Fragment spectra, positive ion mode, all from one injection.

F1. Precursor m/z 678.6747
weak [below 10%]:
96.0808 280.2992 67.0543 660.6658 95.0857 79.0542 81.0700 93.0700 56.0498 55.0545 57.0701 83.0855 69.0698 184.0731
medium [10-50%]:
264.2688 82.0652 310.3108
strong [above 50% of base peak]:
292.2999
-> C44H88NO3+; most likely C44H87NO3 as [M+H]+. No structure assigned. Likely class: Sphingolipids. Observed at 296 s.
Fragment ions: 55.0545 C4H7+; 56.0498 C3H6N+; 67.0543 C5H7+; 79.0542 C6H7+; 81.0700 C6H9+; 82.0652 C5H8N+; 93.0700 C7H9+; 95.0857 C7H11+; 96.0808 C6H10N+; 264.2688 C18H34N+; 280.2992 C19H38N+; 292.2999 C20H38N+; 310.3108 C20H40NO+; 660.6658 C44H86NO2+ (H2O lost)

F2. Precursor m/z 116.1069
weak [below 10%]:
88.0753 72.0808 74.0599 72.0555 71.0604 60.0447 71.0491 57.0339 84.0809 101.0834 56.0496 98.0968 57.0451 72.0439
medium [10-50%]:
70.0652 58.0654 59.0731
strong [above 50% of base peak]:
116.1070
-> The ion is C6H14NO+. Observed at 298 s.
Fragment ions: 58.0654 C3H8N+ (C3H6O lost); 60.0447 C2H6NO+ (C4H8 lost); 70.0652 C4H8N+ (C2H6O lost); 71.0491 C4H7O+ (C2H7N lost); 72.0808 C4H10N+ (C2H4O lost); 74.0599 C3H8NO+ (C3H6 lost); 88.0753 C4H10NO+ (C2H4 lost); 116.1070 C6H14NO+ (precursor)

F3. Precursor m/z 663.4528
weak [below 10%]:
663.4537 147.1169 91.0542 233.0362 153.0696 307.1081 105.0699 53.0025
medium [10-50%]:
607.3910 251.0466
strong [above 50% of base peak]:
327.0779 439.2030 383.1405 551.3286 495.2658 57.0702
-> No annotation. Observed at 301 s.

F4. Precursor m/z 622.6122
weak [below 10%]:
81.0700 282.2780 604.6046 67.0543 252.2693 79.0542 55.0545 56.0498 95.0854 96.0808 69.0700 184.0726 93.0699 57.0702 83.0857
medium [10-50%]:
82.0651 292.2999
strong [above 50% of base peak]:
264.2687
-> Cer 18:1;O2/22:0, C40H79NO3, [M+H]+; ceramide by its class-specific fragments. Observed at 301 s.
Fragment ions: 55.0545 C4H7+; 56.0498 C3H6N+; 67.0543 C5H7+; 79.0542 C6H7+; 81.0700 C6H9+; 82.0651 C5H8N+; 95.0854 C7H11+; 96.0808 C6H10N+; 252.2693 C17H34N+; 264.2687 C18H34N+; 282.2780 C18H36NO+; 292.2999 C20H38N+; 604.6046 C40H78NO2+ (H2O lost)

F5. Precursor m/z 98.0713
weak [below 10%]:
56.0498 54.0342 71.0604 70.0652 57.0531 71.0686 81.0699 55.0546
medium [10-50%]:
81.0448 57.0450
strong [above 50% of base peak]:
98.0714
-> The ion is C4H8N3+. Observed at 307 s.
Fragment ions: 54.0342 C3H4N+ (CH4N2 lost); 56.0498 C3H6N+ (CH2N2 lost); 57.0450 C2H5N2+ (C2H3N lost); 71.0604 C3H7N2+ (HCN lost); 81.0448 C4H5N2+ (NH3 lost); 98.0714 C4H8N3+ (precursor)

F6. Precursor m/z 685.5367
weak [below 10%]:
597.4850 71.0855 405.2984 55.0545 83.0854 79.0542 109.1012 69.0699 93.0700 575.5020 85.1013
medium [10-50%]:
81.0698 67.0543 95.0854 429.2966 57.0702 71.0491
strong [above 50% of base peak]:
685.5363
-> Best ion formula, uncertain: C41H74NaO6+. Observed at 307 s.
Fragment ions: 55.0545 C4H7+; 57.0702 C4H9+; 67.0543 C5H7+; 69.0699 C5H9+; 71.0491 C4H7O+; 71.0855 C5H11+; 79.0542 C6H7+; 81.0698 C6H9+; 83.0854 C6H11+; 85.1013 C6H13+; 93.0700 C7H9+; 95.0854 C7H11+; 109.1012 C8H13+; 429.2966 C25H42NaO4+; 597.4850 C37H66NaO4+ (C4H8O2 lost); 685.5363 C41H74NaO6+ (precursor)

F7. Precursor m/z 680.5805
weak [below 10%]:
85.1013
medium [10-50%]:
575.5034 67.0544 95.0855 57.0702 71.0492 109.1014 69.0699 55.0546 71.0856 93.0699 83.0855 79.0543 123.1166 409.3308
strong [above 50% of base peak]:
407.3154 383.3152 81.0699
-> C41H78NO6+; most likely C41H74O6 as [M+NH4]+. No structure assigned. Likely class: Glycerolipids. Observed at 308 s.
Fragment ions: 55.0546 C4H7+; 57.0702 C4H9+; 67.0544 C5H7+; 69.0699 C5H9+; 71.0492 C4H7O+; 71.0856 C5H11+; 79.0543 C6H7+; 81.0699 C6H9+; 83.0855 C6H11+; 85.1013 C6H13+; 93.0699 C7H9+; 95.0855 C7H11+; 109.1014 C8H13+; 123.1166 C9H15+; 383.3152 C23H43O4+; 407.3154 C25H43O4+; 409.3308 C25H45O4+; 575.5034 C37H67O4+ (C4H11NO2 lost)

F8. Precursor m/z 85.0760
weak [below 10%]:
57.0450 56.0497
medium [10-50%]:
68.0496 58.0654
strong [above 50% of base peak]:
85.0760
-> The ion is C4H9N2+. Observed at 314 s.
Chance of each structure for C4H8N2 [M+H]+: 4-aminobutanenitrile, N#CCCCN (11%); 3,4-dihydro-2H-pyrrol-5-amine, NC1=NCCC1 (4%); other (85%)
Fragment ions: 56.0497 C3H6N+ (CH3N lost); 57.0450 C2H5N2+ (C2H4 lost); 58.0654 C3H8N+ (HCN lost); 68.0496 C4H6N+ (NH3 lost); 85.0760 C4H9N2+ (precursor)

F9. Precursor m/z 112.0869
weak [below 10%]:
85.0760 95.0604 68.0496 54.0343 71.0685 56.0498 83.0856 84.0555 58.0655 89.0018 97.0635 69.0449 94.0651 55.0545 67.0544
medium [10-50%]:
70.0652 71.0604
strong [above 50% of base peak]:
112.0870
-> The ion is C5H10N3+. Observed at 318 s.
Fragment ions: 54.0343 C3H4N+ (C2H6N2 lost); 55.0545 C4H7+ (CH3N3 lost); 56.0498 C3H6N+ (C2H4N2 lost); 58.0655 C3H8N+ (C2H2N2 lost); 68.0496 C4H6N+ (CH4N2 lost); 69.0449 C3H5N2+ (C2H5N lost); 70.0652 C4H8N+ (CH2N2 lost); 71.0604 C3H7N2+ (C2H3N lost); 84.0555 C3H6N3+ (C2H4 lost); 85.0760 C4H9N2+ (HCN lost); 95.0604 C5H7N2+ (NH3 lost); 112.0870 C5H10N3+ (precursor)

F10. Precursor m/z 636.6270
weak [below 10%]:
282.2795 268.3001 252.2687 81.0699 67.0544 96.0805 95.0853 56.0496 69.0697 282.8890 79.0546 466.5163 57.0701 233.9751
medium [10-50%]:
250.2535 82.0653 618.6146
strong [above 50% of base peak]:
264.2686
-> Level 3: Cer 18:1;O2/23:0 | C41H81NO3 | [M+H]+. Observed at 321 s.
Fragment ions: 81.0699 C6H9+; 82.0653 C5H8N+; 250.2535 C17H32N+; 252.2687 C17H34N+; 264.2686 C18H34N+; 268.3001 C18H38N+; 282.2795 C18H36NO+

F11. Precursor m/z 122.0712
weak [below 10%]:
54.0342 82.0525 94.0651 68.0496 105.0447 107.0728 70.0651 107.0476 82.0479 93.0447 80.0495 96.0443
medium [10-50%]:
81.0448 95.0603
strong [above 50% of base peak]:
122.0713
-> The ion is C6H8N3+. Observed at 324 s.
Fragment ions: 54.0342 C3H4N+ (C3H4N2 lost); 68.0496 C4H6N+ (C2H2N2 lost); 80.0495 C5H6N+ (CH2N2 lost); 81.0448 C4H5N2+ (C2H3N lost); 93.0447 C5H5N2+ (CH3N lost); 95.0603 C5H7N2+ (HCN lost); 105.0447 C6H5N2+ (NH3 lost); 122.0713 C6H8N3+ (precursor)

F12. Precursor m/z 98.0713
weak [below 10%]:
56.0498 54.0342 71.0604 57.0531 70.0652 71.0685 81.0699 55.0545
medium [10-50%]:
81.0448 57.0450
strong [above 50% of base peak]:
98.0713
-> The ion is C4H8N3+. Observed at 327 s.
Fragment ions: 54.0342 C3H4N+ (CH4N2 lost); 56.0498 C3H6N+ (CH2N2 lost); 57.0450 C2H5N2+ (C2H3N lost); 71.0604 C3H7N2+ (HCN lost); 81.0448 C4H5N2+ (NH3 lost); 98.0713 C4H8N3+ (precursor)

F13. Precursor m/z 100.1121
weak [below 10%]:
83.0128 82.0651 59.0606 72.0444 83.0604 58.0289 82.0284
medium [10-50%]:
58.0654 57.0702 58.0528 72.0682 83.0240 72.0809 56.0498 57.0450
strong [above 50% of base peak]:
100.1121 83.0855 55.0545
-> C6H14N+; most likely C6H13N as [M+H]+. No structure assigned. Observed at 328 s.
Fragment ions: 55.0545 C4H7+ (C2H7N lost); 56.0498 C3H6N+ (C3H8 lost); 57.0702 C4H9+ (C2H5N lost); 58.0654 C3H8N+ (C3H6 lost); 72.0809 C4H10N+ (C2H4 lost); 83.0855 C6H11+ (NH3 lost); 100.1121 C6H14N+ (precursor)

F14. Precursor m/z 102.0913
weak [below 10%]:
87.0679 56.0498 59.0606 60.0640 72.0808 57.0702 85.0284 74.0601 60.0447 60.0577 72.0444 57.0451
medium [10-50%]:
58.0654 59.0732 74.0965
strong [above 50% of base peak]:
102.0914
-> The ion is C5H12NO+. Observed at 329 s.
Fragment ions: 56.0498 C3H6N+ (C2H6O lost); 57.0702 C4H9+ (CH3NO lost); 58.0654 C3H8N+ (C2H4O lost); 60.0447 C2H6NO+ (C3H6 lost); 72.0808 C4H10N+ (CH2O lost); 74.0601 C3H8NO+ (C2H4 lost); 74.0965 C4H12N+ (CO lost); 102.0914 C5H12NO+ (precursor)

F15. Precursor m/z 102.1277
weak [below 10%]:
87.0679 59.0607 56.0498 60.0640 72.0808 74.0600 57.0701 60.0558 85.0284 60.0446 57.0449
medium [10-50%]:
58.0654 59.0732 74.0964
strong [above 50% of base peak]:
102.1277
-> C6H16N+; most likely C6H15N as [M+H]+. No structure assigned. Likely class: Organonitrogen compounds. Observed at 331 s.
Chance of each structure for C6H15N [M+H]+: Triethylamine, CCN(CC)CC (22%); hexylamine, CCCCCCN (15%); N,N-dimethylbutylamine, CCCCN(C)C (7%); other (56%)
Fragment ions: 57.0701 C4H9+ (C2H7N lost); 58.0654 C3H8N+ (C3H8 lost); 72.0808 C4H10N+ (C2H6 lost); 74.0964 C4H12N+ (C2H4 lost); 102.1277 C6H16N+ (precursor)

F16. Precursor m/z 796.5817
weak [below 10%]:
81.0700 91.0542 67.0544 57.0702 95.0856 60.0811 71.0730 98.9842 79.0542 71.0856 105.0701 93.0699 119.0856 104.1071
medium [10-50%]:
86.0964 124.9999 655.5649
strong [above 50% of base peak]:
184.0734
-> The ion is C45H83NO8P+. Likely class: Glycerophospholipids. Observed at 336 s.
Fragment ions: 57.0702 C4H9+; 60.0811 C3H10N+; 67.0544 C5H7+; 79.0542 C6H7+; 81.0700 C6H9+; 86.0964 C5H12N+; 91.0542 C7H7+; 95.0856 C7H11+; 98.9842 H4O4P+; 124.9999 C2H6O4P+; 184.0734 C5H15NO4P+; 655.5649 C43H75O4+ (C2H8NO4P lost)

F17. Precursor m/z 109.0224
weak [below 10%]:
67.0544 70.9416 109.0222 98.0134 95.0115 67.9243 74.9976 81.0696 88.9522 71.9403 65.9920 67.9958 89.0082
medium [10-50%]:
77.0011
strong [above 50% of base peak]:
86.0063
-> Unknown. Observed at 356 s.

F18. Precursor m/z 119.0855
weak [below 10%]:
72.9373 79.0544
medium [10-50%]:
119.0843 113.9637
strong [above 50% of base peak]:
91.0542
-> The ion is C9H11+. Observed at 359 s.
Fragment ions: 91.0542 C7H7+ (C2H4 lost); 119.0843 C9H11+ (precursor)

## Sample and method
Organism: Mus musculus
Acquired on: Q Exactive
Preparation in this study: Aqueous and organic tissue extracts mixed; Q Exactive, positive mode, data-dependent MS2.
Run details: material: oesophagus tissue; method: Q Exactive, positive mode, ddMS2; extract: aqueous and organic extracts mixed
Project: Mice GIMap Oesophagus Positive
